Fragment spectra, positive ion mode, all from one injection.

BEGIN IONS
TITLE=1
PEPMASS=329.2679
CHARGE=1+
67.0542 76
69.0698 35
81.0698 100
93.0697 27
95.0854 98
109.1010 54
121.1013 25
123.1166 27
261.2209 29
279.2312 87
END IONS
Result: C19H37O4+; most likely C19H36O4 as [M+H]+. No structure assigned. It comes off at 452 s.
Peak formulas, by exact mass: m/z 279.2312 C18H31O2+ loss of CH6O2; m/z 261.2209 C18H29O+ loss of CH8O3; m/z 123.1166 C9H15+; m/z 121.1013 C9H13+; m/z 109.1010 C8H13+; m/z 95.0854 C7H11+; m/z 93.0697 C7H9+; m/z 81.0698 C6H9+; m/z 69.0698 C5H9+; m/z 67.0542 C5H7+

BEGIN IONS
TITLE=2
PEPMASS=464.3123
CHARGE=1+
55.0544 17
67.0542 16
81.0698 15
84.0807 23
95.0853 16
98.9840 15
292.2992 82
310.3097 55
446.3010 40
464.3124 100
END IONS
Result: C23H47NO6P+; most likely C23H46NO6P as [M+H]+. No structure assigned. It comes off at 453 s.
Structure candidates for C23H46NO6P [M+H]+, most likely first: CCCCCC=CCC=CCCCCCCCCNCCOP(=O)(O)OCC(O)CO (in silico), p=0.13; none of these, p=0.87
Peak formulas, by exact mass: m/z 464.3124 C23H47NO6P+ precursor; m/z 446.3010 C23H45NO5P+ loss of H2O; m/z 310.3097 C20H40NO+; m/z 292.2992 C20H38N+; m/z 98.9840 H4O4P+; m/z 95.0853 C7H11+; m/z 84.0807 C5H10N+; m/z 81.0698 C6H9+; m/z 67.0542 C5H7+; m/z 55.0544 C4H7+

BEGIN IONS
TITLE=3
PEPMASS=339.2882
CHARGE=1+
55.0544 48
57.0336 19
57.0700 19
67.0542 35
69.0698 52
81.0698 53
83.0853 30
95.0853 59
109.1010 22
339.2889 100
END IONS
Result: Ion formula C21H39O3+; adduct and structure open. May be an in-source fragment. It comes off at 452 s.
Peak formulas, by exact mass: m/z 339.2889 C21H39O3+ precursor; m/z 109.1010 C8H13+; m/z 95.0853 C7H11+; m/z 83.0853 C6H11+; m/z 81.0698 C6H9+; m/z 69.0698 C5H9+; m/z 67.0542 C5H7+; m/z 57.0700 C4H9+; m/z 57.0336 C3H5O+; m/z 55.0544 C4H7+

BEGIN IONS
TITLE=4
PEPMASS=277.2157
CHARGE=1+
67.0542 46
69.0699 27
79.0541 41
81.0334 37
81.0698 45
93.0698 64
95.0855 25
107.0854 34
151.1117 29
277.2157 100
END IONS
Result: Ion formula C18H29O2+; adduct and structure open. It comes off at 450 s.
Peak formulas, by exact mass: m/z 277.2157 C18H29O2+ precursor; m/z 151.1117 C10H15O+; m/z 107.0854 C8H11+; m/z 95.0855 C7H11+; m/z 93.0698 C7H9+; m/z 81.0698 C6H9+; m/z 81.0334 C5H5O+; m/z 79.0541 C6H7+; m/z 69.0699 C5H9+; m/z 67.0542 C5H7+

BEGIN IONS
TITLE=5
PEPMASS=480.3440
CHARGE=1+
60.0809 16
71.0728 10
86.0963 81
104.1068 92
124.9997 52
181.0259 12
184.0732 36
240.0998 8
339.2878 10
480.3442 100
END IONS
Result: Ion formula C24H51NO6P+; adduct and structure open. It comes off at 451 s.
Peak formulas, by exact mass: m/z 480.3442 C24H51NO6P+ precursor; m/z 339.2878 C21H39O3+; m/z 240.0998 C8H19NO5P+; m/z 184.0732 C5H15NO4P+; m/z 181.0259 C5H10O5P+; m/z 124.9997 C2H6O4P+; m/z 104.1068 C5H14NO+; m/z 86.0963 C5H12N+; m/z 60.0809 C3H10N+

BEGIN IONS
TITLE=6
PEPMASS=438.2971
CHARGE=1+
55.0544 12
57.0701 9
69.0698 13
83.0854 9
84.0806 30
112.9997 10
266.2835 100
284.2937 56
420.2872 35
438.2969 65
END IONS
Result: C21H44NO6P, [M+H]+: LPE O-16:1 or an isomer (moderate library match). The chain is known only by its carbons and double bonds. It comes off at 451 s.
Peak formulas, by exact mass: m/z 438.2969 C21H45NO6P+ precursor; m/z 420.2872 C21H43NO5P+ loss of H2O; m/z 284.2937 C18H38NO+; m/z 266.2835 C18H36N+; m/z 84.0806 C5H10N+; m/z 83.0854 C6H11+

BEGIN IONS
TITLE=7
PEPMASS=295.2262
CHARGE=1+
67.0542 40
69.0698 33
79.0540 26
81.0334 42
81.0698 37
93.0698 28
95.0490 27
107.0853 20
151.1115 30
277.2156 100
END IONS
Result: Ion formula C18H31O3+; adduct and structure open. It comes off at 452 s.
Peak formulas, by exact mass: m/z 277.2156 C18H29O2+ loss of H2O; m/z 151.1115 C10H15O+; m/z 107.0853 C8H11+; m/z 95.0490 C6H7O+; m/z 93.0698 C7H9+; m/z 81.0698 C6H9+; m/z 81.0334 C5H5O+; m/z 79.0540 C6H7+; m/z 69.0698 C5H9+; m/z 67.0542 C5H7+

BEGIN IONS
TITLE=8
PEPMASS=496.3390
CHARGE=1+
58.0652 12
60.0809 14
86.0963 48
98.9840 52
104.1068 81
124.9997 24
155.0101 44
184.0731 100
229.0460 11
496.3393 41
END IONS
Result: [M+H]+ of LPC 16:0, C24H50NO7P (rule-based lipid annotation). Branching and the place of the chain on the backbone are not determined. It comes off at 452 s.
Peak formulas, by exact mass: m/z 496.3393 C24H51NO7P+ precursor; m/z 229.0460 C6H14O7P+; m/z 184.0731 C5H15NO4P+; m/z 155.0101 C3H8O5P+; m/z 124.9997 C2H6O4P+; m/z 104.1068 C5H14NO+; m/z 98.9840 H4O4P+; m/z 86.0963 C5H12N+; m/z 60.0809 C3H10N+; m/z 58.0652 C3H8N+

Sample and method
Organism: Mus musculus
Instrument: Q Exactive
Run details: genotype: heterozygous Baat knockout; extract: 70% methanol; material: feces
Data set: BAAT knockout mouse metabolome
Keywords: Mouse, bile acid, BAAT
